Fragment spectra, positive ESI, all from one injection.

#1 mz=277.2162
strong (>30%): 81.0699 [C6H9+ (loss of C12H20O2)] 93.0699 [C7H9+ (loss of C11H20O2)] 107.0855 [C8H11+ (loss of C10H18O2)] 163.1481 [C12H19+ (loss of C6H10O2)] 277.2161 [C18H29O2+ precursor]
medium (5-30%): 55.0546 [C4H7+] 67.0544 [C5H7+] 69.0700 [C5H9+] 79.0543 [C6H7+ (loss of C12H22O2)] 81.0335 [C5H5O+ (loss of C13H24O)] 83.0855 [C6H11+ (loss of C12H18O2)] 91.0542 [C7H7+ (loss of C11H22O2)] 95.0492 [C6H7O+ (loss of C12H22O)] 95.0855 [C7H11+ (loss of C11H18O2)] 97.1012 [C7H13+ (loss of C11H16O2)] 105.0699 [C8H9+ (loss of C10H20O2)] 109.0648 [C7H9O+ (loss of C11H20O)] 109.1012 [C8H13+ (loss of C10H16O2)] 119.0855 [C9H11+ (loss of C9H18O2)] 121.1012 [C9H13+ (loss of C9H16O2)] 123.1167 [C9H15+ (loss of C9H14O2)] 133.1012 [C10H13+ (loss of C8H16O2)] 135.1169 [C10H15+ (loss of C8H14O2)] 140.0342 145.1012 [C11H13+ (loss of C7H16O2)] 147.1169 [C11H15+ (loss of C7H14O2)] 149.1325 [C11H17+ (loss of C7H12O2)] 151.1118 [C10H15O+ (loss of C8H14O)] 161.1325 [C12H17+ (loss of C6H12O2)] 165.1274 [C11H17O+ (loss of C7H12O)] 171.1167 217.1951 [C16H25+ (loss of C2H4O2)] 235.1693 [C15H23O2+ (loss of C3H6)] 236.1724 241.1950 [C18H25+ (loss of 2 H2O)] 259.2056 [C18H27O+ (loss of H2O)]
Assignment: Composition C18H29O2+; not identified further. Confidence 1.00. RT = 411 s

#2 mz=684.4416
strong (>30%): 100.1120 [C6H14N+] 200.1645 [C11H22NO2+] 210.1488 [C12H20NO2+] 228.1594 [C12H22NO3+]
medium (5-30%): 86.0964 [C5H12N+] 130.0863 182.1539 [C11H20NO+] 196.1332 [C11H18NO2+] 211.1522 214.1437 [C11H20NO3+] 230.1385 [C11H20NO4+] 244.1543 [C12H22NO4+] 684.4413 [C35H62N3O10+ precursor]
weak (<5%): 83.0491 [C5H7O+] 84.0807 [C5H10N+] 88.0393 101.1154 146.1175 186.1488 [C10H20NO2+] 212.1282 [C11H18NO3+] 224.1281 229.1629 328.2116 [C17H30NO5+] 457.2906 [C23H41N2O7+] 557.3427 [C28H49N2O9+ (loss of C7H13NO)]
Assignment: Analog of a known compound (CCC(C)C1C(=O)OC(C(C)C)C(=O)N(C)C(C(C)C)C(=O)OC(C(C)C)C(=O)N(C)C(C(C)C)C(=O)OC(CC(C)C)C(=O)N1C); mass difference +15.9949, +O. So [M+H]+ of C35H61N3O10. Reads as an extra oxygen (hydroxylated or oxidized form). Treat the relationship as a lead only. RT = 411 s

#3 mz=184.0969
strong (>30%): 125.0598 [C7H9O2+ (loss of C2H5NO)] 139.0754 [C8H11O2+ (loss of CH3NO)] 184.0967 [C9H14NO3+ precursor]
medium (5-30%): 142.0498 [C6H8NO3+ (loss of C3H6)] 157.0860 [C8H13O3+ (loss of HCN)] 166.0860 [C9H12NO2+ (loss of H2O)] 167.0703 [C9H11O3+ (loss of NH3)]
weak (<5%): 55.0546 67.0544 [C5H7+ (loss of C4H7NO3)] 72.0809 [C4H10N+ (loss of C5H4O3)] 81.0700 [C6H9+ (loss of C3H5NO3)] 83.0491 [C5H7O+ (loss of C4H7NO2)] 93.0699 [C7H9+ (loss of C2H5NO3)] 95.0855 [C7H11+ (loss of C2H3NO3)] 97.0648 [C6H9O+ (loss of C3H5NO2)] 99.0441 [C5H7O2+ (loss of C4H7NO)] 100.0394 100.0758 107.0494 111.0441 [C6H7O2+ (loss of C3H7NO)] 111.0805 [C7H11O+ (loss of C2H3NO2)] 121.0648 [C8H9O+ (loss of CH5NO2)] 121.1012 123.0442 [C7H7O2+ (loss of C2H7NO)] 123.1170 124.0758 [C7H10NO+ (loss of C2H4O2)] 125.0237 [C6H5O3+ (loss of C3H9N)] 138.0912 140.0791 141.0548 [C7H9O3+ (loss of C2H5N)] 142.0864 [C7H12NO2+ (loss of C2H2O)] 143.0341 149.0595 165.0910 167.1068 168.0738
Assignment: Likely formula C9H13NO3 ([M+H]+, ion C9H14NO3+). Confidence 0.91. RT = 413 s.
Possible structures for C9H13NO3 [M+H]+ (probability): 15% 3-Aipta, CC(=O)C1=C(O)C(C(C)C)NC1=O; 85% none of these

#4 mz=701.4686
strong (>30%): 100.1121 [C6H14N+] 200.1646 [C11H22NO2+] 210.1489 [C12H20NO2+] 228.1595 [C12H22NO3+]
medium (5-30%): 86.0964 [C5H12N+] 130.0863 182.1541 [C11H20NO+] 196.1333 [C11H18NO2+] 211.1524 214.1438 [C11H20NO3+] 229.1629 230.1387 [C11H20NO4+] 244.1544 [C12H22NO4+] 328.2115 [C17H30NO5+] 457.2904 [C23H41N2O7+] 557.3428 [C28H49N2O9+ (loss of C7H16N2O)] 684.4417 [C35H62N3O10+ (loss of NH3)]
weak (<5%): 83.0491 [C5H7O+] 88.0393 101.1154 146.1177 186.1489 [C10H20NO2+] 201.1682 212.1283 [C11H18NO3+] 330.1909 344.2068 [C17H30NO6+] 357.2384 455.3113 [C24H43N2O6+] 584.3902 666.4326 685.4450
Assignment: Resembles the [M+NH4]+ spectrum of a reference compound (CCC(C)C1C(=O)OC(C(C)C)C(=O)N(C)C(C(C)C)C(=O)OC(C(C)C)C(=O)N(C)C(C(C)C)C(=O)OC(CC(C)C)C(=O)N1C, m/z 685.4746); the precursor differs by +O. That gives C35H61N3O10 ([M+NH4]+). Treat the relationship as a lead only. RT = 413 s

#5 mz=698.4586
strong (>30%): 100.1121 [C6H14N+] 200.1646 [C11H22NO2+] 210.1488 [C12H20NO2+] 228.1594 [C12H22NO3+]
medium (5-30%): 98.0965 [C6H12N+] 144.1019 211.1522 229.1628 244.1544 [C12H22NO4+] 328.2114 [C17H30NO5+]
weak (<5%): 101.1154 116.1070 [C6H14NO+] 132.1019 182.1539 [C11H20NO+] 196.1334 201.1680 226.1439 [C12H20NO3+] 324.1163 455.3112 [C24H43N2O6+] 471.3062 [C24H43N2O7+] 571.3599 [C29H51N2O9+ (loss of C7H13NO)] 598.4055
Assignment: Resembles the [M+H]+ spectrum of Enniatin A (CCC(C)C1C(=O)OC(C(C)C)C(=O)N(C)C(C(C)CC)C(=O)OC(C(C)C)C(=O)N(C)C(C(C)CC)C(=O)OC(C(C)C)C(=O)N1C, m/z 682.4637); the precursor differs by +O. Likely C36H63N3O10, observed as [M+H]+. Reads as an extra oxygen (hydroxylated or oxidized form). The formula is firmer than the structure. RT = 414 s

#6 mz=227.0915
strong (>30%): 167.0702 [C9H11O3+ (loss of C2H4O2)] 227.0912 [C11H15O5+ precursor]
medium (5-30%): 100.1121 183.0652 [C9H11O4+ (loss of C2H4O)]
weak (<5%): 165.0547 168.0737
Assignment: Likely formula C11H14O5 ([M+H]+, ion C11H15O5+). Confidence 0.91. RT = 415 s

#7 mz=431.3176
strong (>30%): 214.1074 253.1951 [C19H25+ (loss of C8H18O4)] 271.2057 [C19H27O+ (loss of C8H16O3)] 413.3044 [C27H41O3+ (loss of H2O)]
medium (5-30%): 85.0648 [C5H9O+] 107.0855 [C8H11+] 109.1012 [C8H13+] 113.0598 [C6H9O2+] 121.1012 [C9H13+] 145.1012 [C11H13+] 147.1168 [C11H15+] 157.1012 [C12H13+] 159.1168 [C12H15+] 161.1326 [C12H17+] 170.1176 171.1173 [C13H15+] 175.1119 [C12H15O+] 182.1176 215.1109 254.1985 272.2090 355.2623 [C24H35O2+ (loss of C3H8O2)] 394.2744 412.2847 414.3098 431.3159 [C27H43O4+ precursor]
weak (<5%): 69.0700 95.0855 119.0855 133.1012 [C10H13+] 196.0968 196.1332 197.1328 [C15H17+] 213.1638 225.1639 340.2269
Assignment: Likely formula C27H42O4 ([M+H]+, ion C27H43O4+). Confidence 0.97. RT = 417 s

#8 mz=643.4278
strong (>30%): 172.1331 [C9H18NO2+] 186.1489 [C10H20NO2+] 214.1438 [C11H20NO3+] 385.2694 [C20H37N2O5+] 413.2643 [C21H37N2O6+]
medium (5-30%): 72.0808 [C4H10N+] 86.0964 [C5H12N+] 100.1121 [C6H14N+] 168.1019 [C9H14NO2+] 168.1383 [C10H18NO+] 182.1176 [C10H16NO2+] 186.1128 [C9H16NO3+] 187.1523 196.1333 [C11H18NO2+] 200.1282 [C10H18NO3+] 210.1490 [C12H20NO2+] 300.1804 [C15H26NO5+] 314.1962 [C16H28NO5+] 399.2856 [C21H39N2O5+] 427.2799 [C22H39N2O6+] 513.3168 [C26H45N2O8+ (loss of C6H14N2O)] 598.4064 [C31H56N3O8+ (loss of CH3NO)] 626.4001 [C32H56N3O9+ (loss of NH3)]
weak (<5%): 154.1226 [C9H16NO+] 198.1489 212.1647 215.1475 228.1594 367.2590 386.2724 400.2883 414.2673 527.3340 599.4095 627.4044
Assignment: Likely formula C32H55N3O9 ([M+NH4]+, ion C32H59N4O9+). Confidence 1.00. RT = 418 s

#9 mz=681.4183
strong (>30%): 681.4185 [C36H58N4NaO7+ precursor]
medium (5-30%): 553.3616 636.3975 [C35H55N3NaO6+ (loss of CH3NO)]
weak (<5%): 100.1121 [C6H14N+] 123.0529 [C4H8N2NaO+] 151.0479 [C5H8N2NaO2+] 152.0319 [C5H7NNaO3+] 169.0584 [C5H10N2NaO3+] 180.0633 [C7H11NNaO3+] 182.1176 [C10H16NO2+] 196.1333 [C11H18NO2+] 210.1489 [C12H20NO2+] 221.0533 [C8H10N2NaO4+] 224.1280 [C12H18NO3+] 228.1598 [C12H22NO3+] 254.1112 [C9H17N3NaO4+] 264.0953 [C10H15N3NaO4+] 277.1158 [C12H18N2NaO4+] 304.0902 [C12H15N3NaO5+] 305.1254 323.1325 [C12H20N4NaO5+] 332.0851 [C13H15N3NaO6+] 349.1116 [C13H18N4NaO6+] 350.1187 [C24H16NO2+] 351.1272 [C13H20N4NaO6+] 360.1527 [C16H23N3NaO5+] 399.2867 405.1740 [C17H26N4NaO6+] 449.3134 450.2978 467.3249 534.3663 [C31H49N3NaO3+ (loss of C5H9NO4)] 535.3512 554.3640 637.4012 664.3931 [C36H55N3NaO7+ (loss of NH3)]
Assignment: Likely formula C36H58N4O7 ([M+Na]+, ion C36H58N4NaO7+). Confidence 0.90. RT = 419 s.
Possible structures for C36H58N4O7 [M+Na]+ (probability): 50% Fusaristatin A, C=C1NC(=O)C(C)C(CCC(C)C(=O)C=CC(C)=CCCC(C)CCCCCC)OC(=O)C(CCC(N)=O)NC(=O)C(C)CNC1=O; 50% none of these

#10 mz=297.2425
strong (>30%): 67.0544 [C5H7+] 71.0856 [C5H11+] 81.0699 [C6H9+] 95.0855 [C7H11+] 99.0805 [C6H11O+ (loss of C12H22O2)] 147.1169 [C11H15+ (loss of C7H18O3)] 261.2215 [C18H29O+ (loss of 2 H2O)] 279.2318 [C18H31O2+ (loss of H2O)]
medium (5-30%): 57.0702 [C4H9+] 69.0700 [C5H9+] 79.0542 [C6H7+] 83.0855 [C6H11+] 91.0542 [C7H7+] 93.0699 [C7H9+] 97.1012 [C7H13+] 107.0855 [C8H11+ (loss of C10H22O3)] 109.1012 [C8H13+ (loss of C10H20O3)] 119.0855 [C9H11+ (loss of C9H22O3)] 121.1012 [C9H13+ (loss of C9H20O3)] 123.1168 [C9H15+ (loss of C9H18O3)] 125.0961 [C8H13O+ (loss of C10H20O2)] 135.1169 [C10H15+ (loss of C8H18O3)] 137.1326 [C10H17+ (loss of C8H16O3)] 145.1012 [C11H13+ (loss of C7H20O3)] 149.1325 [C11H17+ (loss of C7H16O3)] 153.1274 [C10H17O+ (loss of C8H16O2)] 163.1116 [C11H15O+ (loss of C7H18O2)] 163.1481 [C12H19+ (loss of C6H14O3)] 165.1274 [C11H17O+ (loss of C7H16O2)] 169.1224 [C10H17O2+ (loss of C8H16O)] 173.1322 181.1587 [C12H21O+ (loss of C6H12O2)] 243.2107 [C18H27+ (loss of 3 H2O)] 256.2635 280.2354 297.2437 [C18H33O3+ precursor]
Assignment: Composition C18H33O3+; not identified further. Confidence 1.00. RT = 420 s

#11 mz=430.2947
strong (>30%): 214.1074 [C10H16NO4+] 253.1951 271.2057 412.2846 [C26H38NO3+ (loss of H2O)]
medium (5-30%): 69.0700 [C5H9+] 85.0648 95.0856 [C7H11+] 97.0648 [C6H9O+] 107.0856 [C8H11+] 109.1012 [C8H13+] 119.0855 [C9H11+] 121.1012 [C9H13+] 133.1013 145.1012 [C11H13+] 147.1168 [C11H15+] 157.1012 159.1169 [C12H15+] 161.1325 [C12H17+] 163.1482 [C12H19+] 170.1176 [C9H16NO2+] 171.1169 [C13H15+] 182.1176 [C10H16NO2+] 196.0966 [C10H14NO3+] 196.1334 [C11H18NO2+] 213.1638 [C16H21+] 215.1107 225.1639 [C17H21+] 269.1899 270.1936 316.2266 [C20H30NO2+ (loss of C6H10O2)] 340.2270 [C22H30NO2+ (loss of C4H10O2)] 355.2628 358.2370 [C22H32NO3+ (loss of C4H8O)] 394.2740 [C26H36NO2+ (loss of 2 H2O)] 413.3017 430.2966 [C26H40NO4+ precursor]
Assignment: [M+H]+ of C26H39NO4; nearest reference CCC(C)c1c(O)c(C(=O)C2C3C(C)CC(C)CC3C=CC2C2(C)OC2C)c(O)n1C, or a close isomer. RT = 421 s

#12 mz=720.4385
strong (>30%): 720.4392 [C36H63N3NaO10+ precursor]
medium (5-30%): 350.1934 366.1880 593.3391 [C29H50N2NaO9+ (loss of C7H13NO)]
weak (<5%): 59.0606 100.1121 [C6H14N+] 141.0523 [C5H10NaO3+] 182.1536 [C11H20NO+] 210.1487 [C12H20NO2+] 232.1306 [C12H19NNaO2+] 248.1256 [C12H19NNaO3+] 250.1415 [C12H21NNaO3+] 266.1360 [C12H21NNaO4+] 268.1509 303.2678 351.1961 364.1719 365.1755 367.1912 368.2038 369.2076 384.1995 477.2919 [C24H42N2NaO6+] 493.2874 [C24H42N2NaO7+] 577.3452 [C29H50N2NaO8+ (loss of C7H13NO2)] 591.3229 592.3273 594.3426
Assignment: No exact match. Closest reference: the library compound, CCC(C)C1C(=O)OC(C(C)C)C(=O)N(C)C(C(C)C)C(=O)OC(C(C)C)C(=O)N(C)C(C(C)C)C(=O)OC(CC(C)C)C(=O)N1C ([M+Na]+ 690.4300), shifted by +30.0106 (+CH2O). Ion C36H63N3NaO10+, neutral C36H63N3O10. The formula is firmer than the structure. RT = 424 s

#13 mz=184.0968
strong (>30%): 139.0754 [C8H11O2+ (loss of CH3NO)] 184.0966 [C9H14NO3+ precursor]
medium (5-30%): 125.0598 [C7H9O2+ (loss of C2H5NO)] 142.0499 [C6H8NO3+ (loss of C3H6)] 142.0863 [C7H12NO2+ (loss of C2H2O)] 157.0859 [C8H13O3+ (loss of HCN)] 166.0860 [C9H12NO2+ (loss of H2O)] 167.0703 [C9H11O3+ (loss of NH3)]
weak (<5%): 67.0543 [C5H7+ (loss of C4H7NO3)] 72.0808 [C4H10N+ (loss of C5H4O3)] 81.0700 [C6H9+ (loss of C3H5NO3)] 83.0492 [C5H7O+ (loss of C4H7NO2)] 93.0699 [C7H9+ (loss of C2H5NO3)] 95.0855 97.0648 [C6H9O+ (loss of C3H5NO2)] 100.0757 107.0492 [C7H7O+ (loss of C2H7NO2)] 111.0441 [C6H7O2+ (loss of C3H7NO)] 111.0805 [C7H11O+ (loss of C2H3NO2)] 114.0915 121.0648 [C8H9O+ (loss of CH5NO2)] 121.1013 123.0441 [C7H7O2+ (loss of C2H7NO)] 123.0806 123.1168 124.0758 [C7H10NO+ (loss of C2H4O2)] 125.0236 [C6H5O3+ (loss of C3H9N)] 137.0960 138.0911 140.0791 141.0545 [C7H9O3+ (loss of C2H5N)] 143.0342 143.0819 149.0961 165.0909 167.1067
Assignment: Likely formula C9H13NO3 ([M+H]+, ion C9H14NO3+). Confidence 0.91. RT = 426 s.
Possible structures for C9H13NO3 [M+H]+ (probability): 15% 3-Aipta, CC(=O)C1=C(O)C(C(C)C)NC1=O; 85% none of these

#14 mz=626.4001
strong (>30%): 86.0964 [C5H12N+] 100.1121 [C6H14N+] 168.1019 [C9H14NO2+] 186.1126 [C9H16NO3+] 186.1488 [C10H20NO2+] 196.1333 [C11H18NO2+] 210.1489 [C12H20NO2+] 214.1437 [C11H20NO3+] 228.1594 [C12H22NO3+]
medium (5-30%): 58.0654 [C3H8N+] 158.1175 [C8H16NO2+] 172.1331 [C9H18NO2+] 197.1368 200.1281 [C10H18NO3+] 200.1646 [C11H22NO2+] 286.1649 [C14H24NO5+] 300.1803 [C15H26NO5+] 314.1958 [C16H28NO5+] 413.2638 [C21H37N2O6+] 499.3014 [C25H43N2O8+ (loss of C7H13NO)] 513.3168 [C26H45N2O8+ (loss of C6H11NO)] 626.4005 [C32H56N3O9+ precursor]
weak (<5%): 72.0808 168.1381 [C10H18NO+] 169.1057 182.1176 211.1523 215.1471 229.1628 328.2118 385.2698 399.2476 [C20H35N2O6+]
Assignment: Composition C32H56N3O9+; not identified further. Class: Peptidomimetics. Confidence 1.00. RT = 427 s

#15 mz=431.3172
strong (>30%): 271.2057 [C19H27O+ (loss of C8H16O3)]
medium (5-30%): 85.0648 [C5H9O+] 113.0597 [C6H9O2+] 161.1324 [C12H17+] 196.1333 214.1073 253.1951 [C19H25+ (loss of C8H18O4)] 272.2090 355.2628 [C24H35O2+ (loss of C3H8O2)] 412.2846 413.3047 [C27H41O3+ (loss of H2O)] 414.3083 431.3153 [C27H43O4+ precursor]
weak (<5%): 67.0544 95.0491 95.0855 123.0804 170.1176 182.1175 196.0966 213.1637 215.1107 394.2737
Assignment: Likely formula C27H42O4 ([M+H]+, ion C27H43O4+). Confidence 0.94. RT = 428 s

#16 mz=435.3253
strong (>30%): 251.1794 [C19H23+ (loss of C11H20O2)] 435.3254 [C30H43O2+ precursor]
medium (5-30%): 81.0699 [C6H9+] 83.0855 [C6H11+] 85.0648 [C5H9O+] 95.0855 [C7H11+] 107.0855 [C8H11+] 109.1012 [C8H13+] 121.1012 [C9H13+] 123.1168 [C9H15+] 143.0855 [C11H11+] 145.1012 [C11H13+] 157.1011 [C12H13+] 161.1324 [C12H17+] 169.1010 [C13H13+] 179.1430 [C12H19O+] 183.1168 [C14H15+] 195.1169 [C15H15+] 207.1169 [C16H15+] 209.1325 [C16H17+] 221.1325 [C17H17+] 223.1481 [C17H19+] 235.1481 [C18H19+] 249.1637 [C19H21+ (loss of C11H22O2)] 252.1827 253.1950 [C19H25+ (loss of C11H18O2)] 263.1794 [C20H23+ (loss of C10H20O2)] 269.1901 [C19H25O+ (loss of C11H18O)] 274.2244 277.1950 [C21H25+ (loss of C9H18O2)] 278.2010 393.2786 [C27H37O2+ (loss of C3H6)] 405.3151 [C29H41O+ (loss of CH2O)] 417.3148 [C30H41O+ (loss of H2O)]
weak (<5%): 55.0546 [C4H7+] 265.1951 [C20H25+ (loss of C10H18O2)]
Assignment: Composition C30H43O2+; not identified further. Confidence 0.98. RT = 429 s

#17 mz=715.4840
strong (>30%): 100.1121 [C6H14N+] 200.1646 [C11H22NO2+] 210.1489 [C12H20NO2+] 228.1594 [C12H22NO3+] 244.1544 [C12H22NO4+] 698.4575 [C36H64N3O10+ (loss of NH3)]
medium (5-30%): 211.1523 226.1438 [C12H20NO3+] 245.1576 328.2117 [C17H30NO5+] 344.2065 [C17H30NO6+] 455.3113 [C24H43N2O6+] 471.3064 [C24H43N2O7+] 571.3582 [C29H51N2O9+ (loss of C7H16N2O)] 680.4467 [C36H62N3O9+ (loss of H2O + NH3)] 699.4601
weak (<5%): 101.1154 130.0864 [C6H12NO2+] 182.1539 198.1490 201.1679 208.1332 216.1593 229.1627 326.1961 345.2097 453.2965 472.3094 681.4494
Assignment: Likely formula C36H63N3O10 ([M+NH4]+, ion C36H67N4O10+). Class: Peptidomimetics. Confidence 0.89. RT = 430 s

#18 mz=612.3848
strong (>30%): 86.0964 [C5H12N+] 100.1121 [C6H14N+] 158.1176 [C8H16NO2+] 168.1019 [C9H14NO2+] 172.1332 [C9H18NO2+] 182.1177 [C10H16NO2+] 186.1127 [C9H16NO3+] 186.1488 [C10H20NO2+] 196.1333 [C11H18NO2+] 200.1282 [C10H18NO3+] 210.1489 [C12H20NO2+] 214.1438 [C11H20NO3+] 228.1594 [C12H22NO3+]
medium (5-30%): 168.1380 [C10H18NO+] 183.1212 187.1523 200.1645 [C11H22NO2+] 211.1525 258.1338 [C12H20NO5+] 272.1493 [C13H22NO5+] 286.1649 [C14H24NO5+] 300.1804 [C15H26NO5+] 314.1961 [C16H28NO5+] 328.2115 [C17H30NO5+] 385.2318 [C19H33N2O6+] 399.2878 427.2799 [C22H39N2O6+ (loss of C9H15NO3)] 485.2856 [C24H41N2O8+ (loss of C7H13NO)] 499.3007 [C25H43N2O8+ (loss of C6H11NO)] 612.3845 [C31H54N3O9+ precursor]
weak (<5%): 169.1055 197.1366 215.1471 358.1859 372.2019 [C18H30NO7+] 413.2639 [C21H37N2O6+ (loss of C10H17NO3)]
Assignment: Likely formula C31H53N3O9 ([M+H]+, ion C31H54N3O9+). Class: Peptidomimetics. Confidence 0.97. RT = 431 s

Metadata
Organism or sample type: Alternaria
Mass spectrometer: Q Exactive
Material: fungal culture extract
Extract: ethyl acetate
Method: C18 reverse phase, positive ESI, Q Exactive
Time: 3 weeks
Project: Chemical and Genetic Fungal Diversity
Tags: LCMS, ALTERNARIA
